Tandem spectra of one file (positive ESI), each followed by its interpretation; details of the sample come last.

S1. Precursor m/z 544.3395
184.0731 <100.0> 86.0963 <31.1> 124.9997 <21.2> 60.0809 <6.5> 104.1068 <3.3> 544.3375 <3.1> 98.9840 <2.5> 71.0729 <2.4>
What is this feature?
Level 3: LPC 20:4 | C28H50NO7P | [M+H]+. Double-bond position and branching are not determined. Retention 7.2 min.
Peak formulas, by exact mass: 60.0809: C3H10N+; 86.0963: C5H12N+; 124.9997: C2H6O4P+; 184.0731: C5H15NO4P+; 544.3375: C28H51NO7P+ precursor

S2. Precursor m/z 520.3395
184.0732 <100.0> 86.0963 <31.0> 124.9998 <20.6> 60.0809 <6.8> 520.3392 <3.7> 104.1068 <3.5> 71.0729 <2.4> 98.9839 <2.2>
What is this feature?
LPC 18:2, C26H50NO7P, [M+H]+; lysophosphatidylcholine by its class-specific fragments. Retention 7.2 min.
Peak formulas, by exact mass: 60.0809: C3H10N+; 86.0963: C5H12N+; 124.9998: C2H6O4P+; 184.0732: C5H15NO4P+; 520.3392: C26H51NO7P+ precursor

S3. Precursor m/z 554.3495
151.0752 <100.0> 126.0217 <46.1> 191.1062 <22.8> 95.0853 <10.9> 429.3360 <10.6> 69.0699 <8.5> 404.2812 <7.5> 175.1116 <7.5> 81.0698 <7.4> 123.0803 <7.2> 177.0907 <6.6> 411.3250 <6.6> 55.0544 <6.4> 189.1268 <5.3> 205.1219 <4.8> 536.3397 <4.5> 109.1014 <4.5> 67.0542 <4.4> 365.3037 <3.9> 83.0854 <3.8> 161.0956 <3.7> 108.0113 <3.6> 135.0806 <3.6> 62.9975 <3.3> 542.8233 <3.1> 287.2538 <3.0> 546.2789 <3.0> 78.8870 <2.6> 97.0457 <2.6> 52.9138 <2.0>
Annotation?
Ion C30H52NO6S+, likely [M+H]+ of C30H51NO6S; structure open. Likely class: Prenol lipids. Retention 7.2 min.
Peak formulas, by exact mass: 55.0544: C4H7+; 67.0542: C5H7+; 69.0699: C5H9+; 81.0698: C6H9+; 95.0853: C7H11+; 109.1014: C8H13+; 123.0803: C8H11O+; 126.0217: C2H8NO3S+; 151.0752: C9H11O2+; 175.1116: C12H15O+; 177.0907: C11H13O2+; 189.1268: C13H17O+; 191.1062: C12H15O2+; 205.1219: C13H17O2+; 411.3250: C28H43O2+; 429.3360: C28H45O3+; 536.3397: C30H50NO5S+ loss of H2O
Chance of each structure for C30H51NO6S [M+H]+: 20% Cc1c(O)cc2c(c1C)OC(C)(CCCC(C)CCCC(C)CCCC(C)C(=O)NCCS(=O)(=O)O)CC2 (in silico); 80% none of these

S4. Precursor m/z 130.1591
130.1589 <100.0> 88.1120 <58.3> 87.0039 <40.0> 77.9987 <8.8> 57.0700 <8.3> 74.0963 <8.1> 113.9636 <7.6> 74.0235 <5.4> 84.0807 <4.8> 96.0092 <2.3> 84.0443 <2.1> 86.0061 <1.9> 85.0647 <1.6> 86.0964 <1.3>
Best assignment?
Composition C8H20N+; not identified further. Likely class: Organonitrogen compounds. Retention 7.2 min.
Peak formulas, by exact mass: 57.0700: C4H9+ loss of C4H11N; 74.0963: C4H12N+ loss of C4H8; 88.1120: C5H14N+ loss of C3H6; 130.1589: C8H20N+ precursor

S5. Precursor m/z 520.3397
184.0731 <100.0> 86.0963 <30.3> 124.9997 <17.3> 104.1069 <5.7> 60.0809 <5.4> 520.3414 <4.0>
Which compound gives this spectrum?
lysophosphatidylcholine; LPC 18:2; C26H50NO7P; [M+H]+. Retention 7.2 min.
Peak formulas, by exact mass: 60.0809: C3H10N+; 86.0963: C5H12N+; 104.1069: C5H14NO+; 124.9997: C2H6O4P+; 184.0731: C5H15NO4P+; 520.3414: C26H51NO7P+ precursor

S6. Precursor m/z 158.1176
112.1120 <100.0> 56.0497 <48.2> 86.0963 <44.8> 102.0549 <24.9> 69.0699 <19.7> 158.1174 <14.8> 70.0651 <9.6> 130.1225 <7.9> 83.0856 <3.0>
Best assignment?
Ion C8H16NO2+, likely [M+H]+ of C8H15NO2; structure open. Retention 7.2 min.
Peak formulas, by exact mass: 56.0497: C3H6N+; 69.0699: C5H9+ loss of C3H7NO2; 70.0651: C4H8N+ loss of C4H8O2; 86.0963: C5H12N+ loss of C3H4O2; 102.0549: C4H8NO2+ loss of C4H8; 112.1120: C7H14N+ loss of CH2O2; 130.1225: C7H16NO+ loss of CO; 158.1174: C8H16NO2+ precursor
Chance of each structure for C8H15NO2 [M+H]+: 13% 2-(ethenylamino)-4-methylpentanoic acid, C=CNC(CC(C)C)C(=O)O; 4% 2-methyl-4-(2-methylpropyl)-1,3-oxazolidin-5-one, CC(C)CC1NC(C)OC1=O; 83% none of these

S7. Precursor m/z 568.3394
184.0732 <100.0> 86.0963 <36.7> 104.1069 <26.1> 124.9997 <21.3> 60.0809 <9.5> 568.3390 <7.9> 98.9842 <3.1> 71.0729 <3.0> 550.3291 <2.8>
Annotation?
[M+H]+ of LPC 22:6, C30H50NO7P (rule-based lipid annotation). Retention 7.2 min.
Peak formulas, by exact mass: 60.0809: C3H10N+; 86.0963: C5H12N+; 104.1069: C5H14NO+; 124.9997: C2H6O4P+; 184.0732: C5H15NO4P+; 568.3390: C30H51NO7P+ precursor

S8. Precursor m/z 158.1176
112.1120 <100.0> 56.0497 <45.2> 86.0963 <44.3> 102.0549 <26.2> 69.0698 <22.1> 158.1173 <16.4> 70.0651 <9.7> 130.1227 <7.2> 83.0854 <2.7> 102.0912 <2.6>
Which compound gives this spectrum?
Ion C8H16NO2+, likely [M+H]+ of C8H15NO2; structure open. Retention 7.2 min.
Peak formulas, by exact mass: 56.0497: C3H6N+; 69.0698: C5H9+ loss of C3H7NO2; 70.0651: C4H8N+ loss of C4H8O2; 86.0963: C5H12N+ loss of C3H4O2; 102.0549: C4H8NO2+ loss of C4H8; 112.1120: C7H14N+ loss of CH2O2; 130.1227: C7H16NO+ loss of CO; 158.1173: C8H16NO2+ precursor
Chance of each structure for C8H15NO2 [M+H]+: 13% 2-(ethenylamino)-4-methylpentanoic acid, C=CNC(CC(C)C)C(=O)O; 4% 2-methyl-4-(2-methylpropyl)-1,3-oxazolidin-5-one, CC(C)CC1NC(C)OC1=O; 83% none of these

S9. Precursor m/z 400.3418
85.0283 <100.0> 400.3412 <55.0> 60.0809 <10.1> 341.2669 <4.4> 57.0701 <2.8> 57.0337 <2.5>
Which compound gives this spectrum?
Composition C23H46NO4+; not identified further. Likely class: Fatty Acyls. Retention 7.2 min.
Peak formulas, by exact mass: 60.0809: C3H10N+; 85.0283: C4H5O2+; 400.3412: C23H46NO4+ precursor

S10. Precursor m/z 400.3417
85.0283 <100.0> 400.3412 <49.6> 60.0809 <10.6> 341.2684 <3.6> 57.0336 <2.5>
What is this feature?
Composition C23H46NO4+; not identified further. Likely class: Fatty Acyls. Retention 7.3 min.
Peak formulas, by exact mass: 60.0809: C3H10N+; 85.0283: C4H5O2+; 400.3412: C23H46NO4+ precursor

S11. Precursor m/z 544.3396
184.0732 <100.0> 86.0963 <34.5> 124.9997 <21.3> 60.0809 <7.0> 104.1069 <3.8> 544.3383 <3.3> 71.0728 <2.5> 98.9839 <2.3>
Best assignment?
[M+H]+ of LPC 20:4, C28H50NO7P (rule-based lipid annotation). Retention 7.2 min.
Peak formulas, by exact mass: 60.0809: C3H10N+; 86.0963: C5H12N+; 124.9997: C2H6O4P+; 184.0732: C5H15NO4P+; 544.3383: C28H51NO7P+ precursor

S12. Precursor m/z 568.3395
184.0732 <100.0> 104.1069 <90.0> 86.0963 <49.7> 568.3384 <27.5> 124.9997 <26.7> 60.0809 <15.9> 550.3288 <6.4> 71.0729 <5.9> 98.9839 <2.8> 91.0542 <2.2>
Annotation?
Lipid: LPC 22:6 (C30H50NO7P, [M+H]+). Retention 7.3 min.
Peak formulas, by exact mass: 60.0809: C3H10N+; 86.0963: C5H12N+; 104.1069: C5H14NO+; 124.9997: C2H6O4P+; 184.0732: C5H15NO4P+; 550.3288: C30H49NO6P+ loss of H2O; 568.3384: C30H51NO7P+ precursor

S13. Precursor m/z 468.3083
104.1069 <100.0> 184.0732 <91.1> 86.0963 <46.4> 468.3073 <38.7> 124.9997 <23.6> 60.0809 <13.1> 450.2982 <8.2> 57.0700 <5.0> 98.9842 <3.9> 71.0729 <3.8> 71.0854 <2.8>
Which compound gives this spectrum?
Fragments are those of a lysophosphatidylcholine. Mass fits LPC 14:0, C22H46NO7P, as [M+H]+. Retention 7.2 min.
Peak formulas, by exact mass: 57.0700: C4H9+; 60.0809: C3H10N+; 86.0963: C5H12N+; 104.1069: C5H14NO+; 124.9997: C2H6O4P+; 184.0732: C5H15NO4P+; 450.2982: C22H45NO6P+ loss of H2O; 468.3073: C22H47NO7P+ precursor

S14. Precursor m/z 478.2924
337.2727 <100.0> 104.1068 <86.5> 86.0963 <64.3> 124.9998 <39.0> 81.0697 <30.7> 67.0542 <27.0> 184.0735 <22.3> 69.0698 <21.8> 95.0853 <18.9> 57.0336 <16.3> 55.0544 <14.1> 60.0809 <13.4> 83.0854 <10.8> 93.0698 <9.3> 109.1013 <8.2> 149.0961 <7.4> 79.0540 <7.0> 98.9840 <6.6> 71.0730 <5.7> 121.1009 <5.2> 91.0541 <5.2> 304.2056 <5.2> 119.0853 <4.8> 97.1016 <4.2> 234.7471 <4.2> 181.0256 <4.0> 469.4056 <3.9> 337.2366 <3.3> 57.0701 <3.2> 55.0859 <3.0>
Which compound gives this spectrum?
Composition C23H45NO7P+; not identified further. Likely class: Glycerophospholipids. Retention 7.2 min.
Peak formulas, by exact mass: 55.0544: C4H7+; 57.0336: C3H5O+; 60.0809: C3H10N+; 67.0542: C5H7+; 69.0698: C5H9+; 79.0540: C6H7+; 81.0697: C6H9+; 83.0854: C6H11+; 86.0963: C5H12N+; 91.0541: C7H7+; 93.0698: C7H9+; 95.0853: C7H11+; 97.1016: C7H13+; 98.9840: H4O4P+; 104.1068: C5H14NO+; 109.1013: C8H13+; 119.0853: C9H11+; 121.1009: C9H13+; 124.9998: C2H6O4P+; 149.0961: C10H13O+; 181.0256: C5H10O5P+; 184.0735: C5H15NO4P+; 337.2727: C21H37O3+

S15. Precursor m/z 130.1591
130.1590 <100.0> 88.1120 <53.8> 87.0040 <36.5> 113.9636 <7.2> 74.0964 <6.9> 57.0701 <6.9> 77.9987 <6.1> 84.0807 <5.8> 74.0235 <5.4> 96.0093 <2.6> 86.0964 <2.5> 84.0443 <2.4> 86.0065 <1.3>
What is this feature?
Composition C8H20N+; not identified further. Likely class: Organonitrogen compounds. Retention 7.2 min.
Peak formulas, by exact mass: 57.0701: C4H9+ loss of C4H11N; 74.0964: C4H12N+ loss of C4H8; 86.0964: C5H12N+ loss of C3H8; 88.1120: C5H14N+ loss of C3H6; 130.1590: C8H20N+ precursor

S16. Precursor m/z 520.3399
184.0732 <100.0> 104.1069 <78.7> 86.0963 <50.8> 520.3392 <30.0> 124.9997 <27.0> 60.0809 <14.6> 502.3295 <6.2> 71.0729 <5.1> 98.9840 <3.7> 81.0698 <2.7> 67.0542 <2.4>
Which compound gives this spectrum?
Lipid: LPC 18:2 (C26H50NO7P, [M+H]+). The chain is known only by its carbons and double bonds. Retention 7.3 min.
Peak formulas, by exact mass: 60.0809: C3H10N+; 86.0963: C5H12N+; 104.1069: C5H14NO+; 124.9997: C2H6O4P+; 184.0732: C5H15NO4P+; 502.3295: C26H49NO6P+ loss of H2O; 520.3392: C26H51NO7P+ precursor

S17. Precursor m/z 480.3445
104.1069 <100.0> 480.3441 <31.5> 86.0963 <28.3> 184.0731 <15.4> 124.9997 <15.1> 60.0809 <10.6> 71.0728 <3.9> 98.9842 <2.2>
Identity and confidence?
Composition C24H51NO6P+; not identified further. Likely class: Glycerophospholipids. Retention 7.2 min.
Peak formulas, by exact mass: 60.0809: C3H10N+; 86.0963: C5H12N+; 104.1069: C5H14NO+; 124.9997: C2H6O4P+; 184.0731: C5H15NO4P+; 480.3441: C24H51NO6P+ precursor

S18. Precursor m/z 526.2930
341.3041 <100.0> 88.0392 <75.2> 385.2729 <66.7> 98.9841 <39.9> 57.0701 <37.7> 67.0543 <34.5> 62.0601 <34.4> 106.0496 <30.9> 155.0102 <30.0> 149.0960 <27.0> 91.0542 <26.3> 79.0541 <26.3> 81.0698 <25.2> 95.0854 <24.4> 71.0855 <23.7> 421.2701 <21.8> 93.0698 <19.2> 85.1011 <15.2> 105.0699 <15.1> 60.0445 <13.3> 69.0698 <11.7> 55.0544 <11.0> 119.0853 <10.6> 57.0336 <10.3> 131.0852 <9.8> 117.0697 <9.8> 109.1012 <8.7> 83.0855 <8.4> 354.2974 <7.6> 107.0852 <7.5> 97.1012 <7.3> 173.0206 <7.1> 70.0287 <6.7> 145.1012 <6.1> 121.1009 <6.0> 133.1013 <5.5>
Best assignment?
Level 3: LPE 22:6 | C27H44NO7P | [M+H]+. The chain is known only by its carbons and double bonds. Retention 7.2 min.
Peak formulas, by exact mass: 55.0544: C4H7+; 57.0336: C3H5O+; 57.0701: C4H9+; 60.0445: C2H6NO+; 62.0601: C2H8NO+; 67.0543: C5H7+; 69.0698: C5H9+; 70.0287: C3H4NO+; 71.0855: C5H11+; 79.0541: C6H7+; 81.0698: C6H9+; 83.0855: C6H11+; 85.1011: C6H13+; 88.0392: C3H6NO2+; 91.0542: C7H7+; 93.0698: C7H9+; 95.0854: C7H11+; 97.1012: C7H13+; 98.9841: H4O4P+; 105.0699: C8H9+; 106.0496: C3H8NO3+; 107.0852: C8H11+; 109.1012: C8H13+; 117.0697: C9H9+; 119.0853: C9H11+; 121.1009: C9H13+; 131.0852: C10H11+; 133.1013: C10H13+; 145.1012: C11H13+; 149.0960: C10H13O+; 155.0102: C3H8O5P+; 173.0206: C3H10O6P+; 341.3041: C21H41O3+; 385.2729: C25H37O3+; 421.2701: C21H42O6P+

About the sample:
Sample origin: Mus musculus
MS platform: Q Exactive
Study: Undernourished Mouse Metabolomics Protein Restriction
